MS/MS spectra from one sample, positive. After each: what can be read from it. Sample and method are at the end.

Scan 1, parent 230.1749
55.0549 74 C4H7+
67.0548 87 C5H7+
69.0704 177 C5H9+
81.0703 118 C6H9+
83.0859 164 C6H11+
93.0702 103 C7H9+
97.0651 56 C6H9O+
107.0857 74 C8H11+
149.1323 172 C11H17+ (loss of CH7NO3)
166.1588 207 C11H20N+ (loss of CH2O2 + H2O)
167.1427 73 C11H19O+ (loss of CH5NO2)
184.1693 64 C11H22NO+ (loss of CH2O2)
212.1642 999 C12H22NO2+ (loss of H2O)
213.1673 127
What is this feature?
Ion C12H24NO3+, likely [M+H]+ of C12H23NO3; structure open. Class: Fatty Acyls. Confidence 0.96. Elutes at 2.5 min.
Possible structures for C12H23NO3 [M+H]+ (probability): 12-amino-12-oxododecanoic acid, NC(=O)CCCCCCCCCCC(=O)O (in silico) (0.21); something else (0.79)

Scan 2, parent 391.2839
67.0548 180 C5H7+
81.0703 265 C6H9+
93.0702 189 C7H9+
95.0858 226 C7H11+
105.0701 369 C8H9+
107.0857 179 C8H11+
133.1011 280 C10H13+
145.1010 193 C11H13+
149.0232 279 C8H5O3+
159.1167 491 C12H15+
337.2518 183 C24H33O+ (loss of 3 H2O)
355.2623 999 C24H35O2+ (loss of 2 H2O)
356.2657 249
373.2729 710 C24H37O3+ (loss of H2O)
Identity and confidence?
Ion C24H39O4+, likely [M+H]+ of C24H38O4; structure open. Confidence 0.80. Elutes at 2.6 min.
Possible structures for C24H38O4 [M+H]+ (probability): CC(CCC(=O)O)C1CCC2C3CC(=O)C4CC(O)CCC4(C)C3CCC12C (0.09); 3beta,7beta-Dihydroxychol-5-en-24-oic Acid, CC(CCC(=O)O)C1CCC2C3C(O)C=C4CC(O)CCC4(C)C3CCC12C (0.05); something else (0.86)

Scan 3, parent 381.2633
55.0549 517 C4H7+
67.0548 298 C5H7+
69.0704 493 C5H9+
81.0703 300 C6H9+
83.0859 999 C6H11+
85.0288 434 C4H5O2+
91.0545 326 C7H7+
93.0702 326 C7H9+
111.0805 289 C7H11O+
175.0965 373 C8H15O4+
182.0493 489
209.1168 339 C12H17O3+
250.1116 290
345.2408 391
Best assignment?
Best ion formula, uncertain: C22H37O5+. Confidence 0.71. Elutes at 2.6 min.

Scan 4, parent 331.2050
55.0549 96 C4H7+
67.0548 152 C5H7+
69.0704 92 C5H9+
81.0703 189 C6H9+
93.0701 105 C7H9+
95.0858 156 C7H11+
97.0109 201 C5H5S+
109.1013 106 C8H13+
137.0452 94
210.1848 820 C13H24NO+
211.1882 117
268.1722 299 C15H26NOS+ (loss of CH5NO2)
314.1774 190 C16H28NO3S+ (loss of NH3)
331.2043 999 C16H31N2O3S+ (precursor)
Identity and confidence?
Ion C16H31N2O3S+, likely [M+H]+ of C16H30N2O3S; structure open. Confidence 0.82. Elutes at 2.5 min.

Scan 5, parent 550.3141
60.0814 147 C3H10N+
71.0735 52
86.0968 490 C5H12N+
98.9845 40
104.1072 854 C5H14NO+
105.1104 32
124.9998 274 C2H6O4P+
184.0732 999 C5H15NO4P+
185.0768 35
532.3029 44 C26H47NO8P+ (loss of H2O)
550.3135 245 C26H49NO9P+ (precursor)
Best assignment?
Composition C26H49NO9P+; not identified further. Confidence 0.93. Elutes at 2.7 min.

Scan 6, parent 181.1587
55.0549 843 C4H7+
69.0704 542 C5H9+
72.0813 612
79.0547 662 C6H7+
81.0703 999 C6H9+
83.0859 558 C6H11+ (loss of C6H10O)
93.0702 526 C7H9+ (loss of C5H12O)
95.0858 581 C7H11+ (loss of C5H10O)
107.0857 556 C8H11+ (loss of C4H10O)
113.9638 951
121.1012 534 C9H13+ (loss of C3H8O)
154.0860 614
163.1479 670 C12H19+ (loss of H2O)
181.1582 706 C12H21O+ (precursor)
Best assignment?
Composition C12H21O+; not identified further. Confidence 1.00. Elutes at 2.6 min.

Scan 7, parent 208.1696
55.0549 372 C4H7+
67.0548 554 C5H7+
69.0704 280 C5H9+
79.0547 552 C6H7+
81.0703 771 C6H9+
93.0702 541 C7H9+
95.0858 587 C7H11+
96.0810 317 C6H10N+
107.0857 436 C8H11+
110.0965 311 C7H12N+ (loss of C6H10O)
121.1012 286 C9H13+ (loss of C4H9NO)
124.1120 393 C8H14N+ (loss of C5H8O)
138.1276 232 C9H16N+ (loss of C4H6O)
180.1744 999 C12H22N+ (loss of CO)
Identity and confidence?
Composition C13H22NO+; not identified further. Confidence 0.97. Elutes at 2.6 min.

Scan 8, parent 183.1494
55.0549 424 C4H7+
57.0706 449 C4H9+
67.0548 270 C5H7+
69.0704 379 C5H9+
72.0813 999 C4H10N+
79.0546 221 C6H7+
81.0703 448 C6H9+
83.0860 291 C6H11+
86.0968 228 C5H12N+ (loss of C5H7NO)
95.0858 293 C7H11+ (loss of C3H8N2O)
100.0760 772 C5H10NO+ (loss of C5H9N)
113.9637 681
136.0755 275
154.0861 404
What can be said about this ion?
Composition C10H19N2O+; not identified further. Confidence 0.91. Elutes at 2.6 min.

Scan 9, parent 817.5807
70.0657 168
81.0704 82 C6H9+
84.0812 139
86.0968 130
105.0701 99 C8H9+
107.0857 81 C8H11+
119.0856 96 C9H11+
145.1010 115 C11H13+
159.1167 95 C12H15+
213.1635 101 C16H21+
355.2623 999 C24H35O2+
356.2658 214
373.2729 640 C24H37O3+
374.2762 140
Annotation?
Neutral formula C24H40O5 ([2M+H]+); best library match cholic acid, SMILES CC(CCC(=O)O)C1CCC2C3C(O)CC4CC(O)CCC4(C)C3CC(O)C12C. Elutes at 2.7 min.

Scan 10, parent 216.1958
55.0549 570 C4H7+
57.0705 250 C4H9+
69.0704 599 C5H9+
81.0703 427 C6H9+
83.0859 735 C6H11+
93.0702 233 C7H9+
95.0858 301 C7H11+
97.0651 240 C6H9O+
97.1014 498 C7H13+
107.0857 358 C8H11+
121.1012 262 C9H13+ (loss of C3H13NO2)
163.1479 999 C12H19+ (loss of 2 H2O + NH3)
181.1584 630 C12H21O+ (loss of H2O + NH3)
198.1850 345 C12H24NO+ (loss of H2O)
What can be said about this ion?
Composition C12H26NO2+; not identified further. Confidence 1.00. Elutes at 2.5 min.

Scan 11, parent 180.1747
55.0549 169 C4H7+
67.0548 142 C5H7+
69.0704 114 C5H9+
79.0547 157 C6H7+
81.0703 270 C6H9+ (loss of C6H13N)
83.0859 129 C6H11+ (loss of C6H11N)
93.0702 153 C7H9+ (loss of C5H13N)
95.0858 194 C7H11+ (loss of C5H11N)
96.0811 72 C6H10N+ (loss of C6H12)
97.1014 71 C7H13+ (loss of C5H9N)
107.0857 160 C8H11+ (loss of C4H11N)
121.1012 120 C9H13+ (loss of C3H9N)
163.1479 141 C12H19+ (loss of NH3)
180.1744 999 C12H22N+ (precursor)
Which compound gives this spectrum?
Composition C12H22N+; not identified further. Confidence 1.00. Elutes at 2.6 min.

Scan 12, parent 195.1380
55.0549 374 C4H7+
67.0548 658 C5H7+
69.0704 440 C5H9+
79.0547 443 C6H7+
81.0340 443 C5H5O+
81.0703 999 C6H9+
83.0860 260 C6H11+
91.0546 358 C7H7+
93.0702 598 C7H9+
95.0858 758 C7H11+
107.0857 340 C8H11+ (loss of C4H8O2)
121.1012 283 C9H13+ (loss of C3H6O2)
135.0440 378
135.1168 333 C10H15+ (loss of C2H4O2)
Identity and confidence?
Precursor ion composition C12H19O2+; no structure assigned. Elutes at 2.6 min.

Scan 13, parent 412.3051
60.0815 131 C3H10N+
67.0548 96 C5H7+
69.0705 56 C5H9+
72.0813 88 C4H10N+
79.0547 53 C6H7+
81.0703 88 C6H9+
84.0812 93 C5H10N+
85.0288 999 C4H5O2+
93.0702 63 C7H9+
95.0858 72 C7H11+
112.1123 54 C7H14N+
121.1013 42 C9H13+
410.4095 102
412.3051 678 C23H42NO5+ (precursor)
Identity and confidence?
[M+H]+ of CAR 16:2;O, C23H41NO5 (rule-based lipid annotation). Only the carbons, unsaturation and extra oxygens of the chain are known. Elutes at 2.7 min.

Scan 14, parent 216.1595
67.0548 74 C5H7+
69.0704 275 C5H9+
81.0703 79 C6H9+
93.0702 111 C7H9+
95.0858 80 C7H11+
97.0650 85 C6H9O+
107.0857 96 C8H11+
135.1167 239 C10H15+ (loss of CH7NO3)
152.1431 165 C10H18N+ (loss of CH2O2 + H2O)
153.1272 125 C10H17O+ (loss of CH5NO2)
170.0809 112
170.1535 75 C10H20NO+ (loss of CH2O2)
198.1486 999 C11H20NO2+ (loss of H2O)
199.1517 120
Best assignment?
Ion C11H22NO3+, likely [M+H]+ of C11H21NO3; structure open. Confidence 0.95. Elutes at 2.5 min.

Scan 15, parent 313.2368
55.0549 489 C4H7+
60.0450 656
67.0548 878 C5H7+
69.0704 518 C5H9+
79.0547 579 C6H7+
81.0703 999 C6H9+
91.0545 821 C7H7+
93.0702 639 C7H9+
95.0858 818 C7H11+
107.0857 393 C8H11+
116.0165 642
119.0857 400 C9H11+
158.1174 488
210.0944 533
What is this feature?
Composition C18H33O4+; not identified further. Confidence 1.00. Elutes at 2.6 min.

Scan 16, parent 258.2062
55.0549 152 C4H7+
67.0548 152 C5H7+
69.0704 195 C5H9+
79.0546 114 C6H7+
81.0703 228 C6H9+
83.0860 144 C6H11+
93.0703 132 C7H9+
95.0858 275 C7H11+
104.1072 191 C5H14NO+
121.1012 123 C9H13+
149.0595 117
194.1903 162 C13H24N+ (loss of CH2O2 + H2O)
240.1954 999 C14H26NO2+ (loss of H2O)
241.1986 175
Best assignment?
Ion C14H28NO3+, likely [M+H]+ of C14H27NO3; structure open. Confidence 0.95. Elutes at 2.7 min.
Possible structures for C14H27NO3 [M+H]+ (probability): 14-amino-14-oxotetradecanoic acid, NC(=O)CCCCCCCCCCCCC(=O)O (in silico) (0.16); something else (0.84)

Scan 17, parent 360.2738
60.0814 93 C3H10N+
69.0704 32
81.0703 36
85.0288 999 C4H5O2+
86.0321 39
144.1017 30
145.0494 36
360.2736 570 C19H38NO5+ (precursor)
Annotation?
Level 3: CAR 12:0;O | C19H37NO5 | [M+H]+. The places of the oxygens and of any double bond are not determined. Elutes at 2.6 min.

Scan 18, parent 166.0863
79.0547 34
81.0704 37
84.9601 164
93.0702 53 C7H9+ (loss of C2H3NO2)
103.0545 64 C8H7+ (loss of CH5NO2)
120.0808 999 C8H10N+ (loss of CH2O2)
121.0842 87
166.0859 58 C9H12NO2+ (precursor)
Which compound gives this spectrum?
Ion C9H12NO2+, likely [M+H]+ of C9H11NO2; structure open. Confidence 0.97. Elutes at 2.5 min.
Possible structures for C9H11NO2 [M+H]+ (probability): Phenylalanine, NC(Cc1ccccc1)C(=O)O (0.49); something else (0.51)

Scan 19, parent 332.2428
60.0814 94 C3H10N+
69.0705 70 C5H9+
85.0288 999 C4H5O2+
86.0322 39
137.0458 40
145.0495 42 C6H9O4+
332.2425 575 C17H34NO5+ (precursor)
Identity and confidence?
acylcarnitine; CAR 10:0;O; C17H33NO5; [M+H]+. Elutes at 2.5 min.

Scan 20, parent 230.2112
55.0549 694 C4H7+
57.0706 334 C4H9+
69.0704 999 C5H9+
81.0703 446 C6H9+
83.0860 610 C6H11+
95.0858 514 C7H11+
97.1014 571 C7H13+
107.0857 291 C8H11+
121.1012 422 C9H13+
135.1168 295 C10H15+ (loss of C3H13NO2)
177.1636 895 C13H21+ (loss of 2 H2O + NH3)
195.1742 614 C13H23O+ (loss of H2O + NH3)
212.2006 401 C13H26NO+ (loss of H2O)
230.2110 292 C13H28NO2+ (precursor)
What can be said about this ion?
Ion C13H28NO2+, likely [M+H]+ of C13H27NO2; structure open. Class: Fatty Acyls. Confidence 0.82. Elutes at 2.6 min.
Possible structures for C13H27NO2 [M+H]+ (probability): NC(=O)CCCCCCCCCCCCO (in silico) (0.07); 13-amino-tridecanoic acid, NCCCCCCCCCCCCC(=O)O (0.05); 12-aminotridecanoic acid, CC(N)CCCCCCCCCCC(=O)O (0.05); something else (0.83)

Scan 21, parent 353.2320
55.0549 747 C4H7+
71.0860 226 C5H11+
83.0495 594 C5H7O+
91.0545 305 C7H7+
93.0701 261 C7H9+
101.0599 999 C5H9O2+
111.0441 959 C6H7O2+
119.0855 229 C9H11+
129.0546 412 C6H9O3+
157.1010 161 C12H13+
181.0856 291 C10H13O3+
189.1635 244 C14H21+
317.2101 430 C20H29O3+ (loss of 2 H2O)
353.2312 163 C20H33O5+ (precursor)
What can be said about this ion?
Composition C20H33O5+; not identified further. Confidence 1.00. Elutes at 2.5 min.

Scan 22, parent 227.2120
55.0549 70 C4H7+
56.0501 90 C3H6N+
67.0547 132 C5H7+
69.0704 59 C5H9+
79.0546 39
81.0703 141 C6H9+
83.0858 63 C6H11+
93.0701 46 C7H9+
95.0858 143 C7H11+
107.0856 43 C8H11+
109.1012 77 C8H13+
210.1848 999 C13H24NO+ (loss of NH3)
211.1881 144
227.2112 144 C13H27N2O+ (precursor)
Best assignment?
Composition C13H27N2O+; not identified further. Confidence 0.95. Elutes at 2.5 min.

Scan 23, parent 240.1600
67.0549 941 C5H7+
69.0704 554 C5H9+
79.0547 814 C6H7+
81.0703 999 C6H9+
83.0495 676 C5H7O+
89.0601 549
91.0545 563 C7H7+
93.0702 659 C7H9+
95.0859 840 C7H11+
107.0857 505 C8H11+
111.0443 824 C6H7O2+
134.0966 554 C9H12N+
167.1430 766 C11H19O+ (loss of C2H3NO2)
222.1488 529 C13H20NO2+ (loss of H2O)
Identity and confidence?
Composition C13H22NO3+; not identified further. Confidence 0.92. Elutes at 2.4 min.

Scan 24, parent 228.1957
55.0549 350 C4H7+
67.0548 511 C5H7+
69.0704 245 C5H9+
81.0703 518 C6H9+
83.0859 358 C6H11+
93.0702 126 C7H9+
95.0858 999 C7H11+
97.1015 219 C7H13+
109.1014 508 C8H13+
133.1011 117 C10H13+ (loss of C3H13NO2)
175.1480 443 C13H19+ (loss of 2 H2O + NH3)
193.1586 260 C13H21O+ (loss of H2O + NH3)
211.1690 106 C13H23O2+ (loss of NH3)
228.1957 170 C13H26NO2+ (precursor)
Best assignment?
Composition C13H26NO2+; not identified further. Confidence 0.90. Elutes at 2.7 min.

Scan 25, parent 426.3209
81.0704 124 C6H9+
95.0858 111 C7H11+
105.0701 102 C8H9+
107.0857 105 C8H11+
119.0858 107 C9H11+
133.1012 96 C10H13+
145.1010 126 C11H13+
159.1166 116 C12H15+
199.1480 95 C15H19+
213.1636 103 C16H21+
355.2623 999 C24H35O2+ (loss of H9NO3)
356.2658 254
373.2729 436 C24H37O3+ (loss of 2 H2O + NH3)
374.2766 106
What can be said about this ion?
[M+NH4]+, C24H40O5, CC(CCC(=O)O)C1CCC2C3C(O)CC4CC(O)CCC4(C)C3CC(O)C12C, cholic acid [level 2]. Elutes at 2.7 min.

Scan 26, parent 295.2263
55.0549 430 C4H7+
67.0548 646 C5H7+
69.0704 312 C5H9+
71.0861 330 C5H11+
79.0547 386 C6H7+
81.0703 595 C6H9+
83.0859 228 C6H11+
91.0546 265 C7H7+
93.0702 484 C7H9+
95.0858 398 C7H11+
107.0857 270 C8H11+
151.1115 249 C10H15O+
277.2155 999 C18H29O2+ (loss of H2O)
295.2261 533 C18H31O3+ (precursor)
What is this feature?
Composition C18H31O3+; not identified further. Confidence 1.00. Elutes at 2.6 min.

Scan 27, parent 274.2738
57.0706 76 C4H9+
70.0657 97
79.0547 40 C6H7+
81.0703 40 C6H9+
88.0761 156
91.0546 52
102.0916 40
105.0701 58
106.0865 90
119.0856 39
131.0855 47
145.1009 56
256.2630 58 C16H34NO+ (loss of H2O)
274.2735 999 C16H36NO2+ (precursor)
What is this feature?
Composition C16H36NO2+; not identified further. Confidence 1.00. Elutes at 2.7 min.

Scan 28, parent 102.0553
56.0502 104 C3H6N+ (loss of CH2O2)
56.9655 154
57.0342 115 C3H5O+ (loss of CH3NO)
58.0658 79 C3H8N+ (loss of CO2)
59.0610 31
60.0451 130 C2H6NO+ (loss of C2H2O)
79.0184 93
84.0448 104 C4H6NO+ (loss of H2O)
85.0288 999 C4H5O2+ (loss of NH3)
86.0321 43
88.0235 40
100.0760 95
102.0552 246 C4H8NO2+ (precursor)
What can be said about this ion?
Composition C4H8NO2+; not identified further. Confidence 0.92. Elutes at 2.7 min.

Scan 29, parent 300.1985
55.0549 287 C4H7+
67.0548 546 C5H7+
69.0705 350 C5H9+
79.0547 757 C6H7+
81.0703 608 C6H9+
91.0546 305 C7H7+
93.0702 999 C7H9+
95.0858 444 C7H11+
105.0701 261 C8H9+
107.0857 495 C8H11+
121.1012 418 C9H13+
131.0855 212 C10H11+
163.1479 887 C12H19+
283.1722 552 C16H27O2S+ (loss of NH3)
Best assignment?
Composition C16H30NO2S+; not identified further. Confidence 0.95. Elutes at 2.7 min.

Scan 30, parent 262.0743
58.9956 53 C2H3S+
81.0703 59 C6H9+
84.0448 114 C4H6NO+
86.0062 55 C3H4NS+
91.0545 259 C7H7+
95.0858 98 C7H11+
98.0604 59 C5H8NO+
107.0493 54 C7H7O+
170.0809 999 C8H12NO3+ (loss of C2H4O2S)
171.0845 87
174.0581 114 C7H12NO2S+ (loss of C3H4O3)
202.0529 248 C8H12NO3S+ (loss of C2H4O2)
216.0684 398 C9H14NO3S+ (loss of CH2O2)
262.0738 259 C10H16NO5S+ (precursor)
Annotation?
Composition C10H16NO5S+; not identified further. Confidence 0.97. Elutes at 2.5 min.
Possible structures for C10H17NO6S [M+H-H2O]+ (probability): O=C(O)CCCC(NC(CCS)C(=O)O)C(=O)O (0.06); CSCCC(NC(CCC(=O)O)C(=O)O)C(=O)O (0.04); something else (0.90)

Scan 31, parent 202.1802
55.0549 344 C4H7+
60.0450 999 C2H6NO+
67.0548 224 C5H7+
69.0705 580 C5H9+
81.0703 337 C6H9+
83.0860 552 C6H11+
86.0968 241 C5H12N+
93.0702 239 C7H9+
95.0858 215 C7H11+
97.0651 200 C6H9O+
107.0858 232 C8H11+ (loss of C3H13NO2)
126.0550 196
149.1323 621 C11H17+ (loss of 2 H2O + NH3)
167.1428 366 C11H19O+ (loss of H2O + NH3)
Which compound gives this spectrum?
Best ion formula, uncertain: C11H24NO2+. Confidence 0.74. Elutes at 2.5 min.

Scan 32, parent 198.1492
67.0548 233 C5H7+
69.0704 893 C5H9+
79.0547 226 C6H7+
81.0703 261 C6H9+
83.0859 173 C6H11+
93.0702 336 C7H9+
95.0858 208 C7H11+
97.0650 277 C6H9O+
107.0857 342 C8H11+ (loss of C3H9NO2)
135.1167 658 C10H15+ (loss of CH5NO2)
152.1431 539 C10H18N+ (loss of CH2O2)
153.1272 296 C10H17O+ (loss of CH3NO)
170.1536 186 C10H20NO+ (loss of CO)
198.1486 999 C11H20NO2+ (precursor)
Which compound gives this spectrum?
Best ion formula, uncertain: C11H20NO2+. Confidence 0.72. Elutes at 2.5 min.

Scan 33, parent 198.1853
55.0549 830 C4H7+
57.0705 392 C4H9+
67.0548 362 C5H7+
69.0704 736 C5H9+
81.0703 704 C6H9+
83.0859 999 C6H11+
93.0701 299 C7H9+
95.0858 545 C7H11+
97.0651 316 C6H9O+
97.1014 597 C7H13+
107.0857 412 C8H11+ (loss of C4H13NO)
163.1478 744 C12H19+ (loss of H2O + NH3)
181.1584 443 C12H21O+ (loss of NH3)
198.1850 751 C12H24NO+ (precursor)
Identity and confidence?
Composition C12H24NO+; not identified further. Confidence 1.00. Elutes at 2.6 min.

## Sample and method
Sample origin: Mus musculus
Mass spectrometer: Q Exactive Plus
Sample metadata: health: acute Chagas disease; material: oesophagus; method: C8 column, positive mode, Q Exactive Plus; strain: C3H/HeJ; time: 17 days after infection; treatment: infected, carnitine
Title: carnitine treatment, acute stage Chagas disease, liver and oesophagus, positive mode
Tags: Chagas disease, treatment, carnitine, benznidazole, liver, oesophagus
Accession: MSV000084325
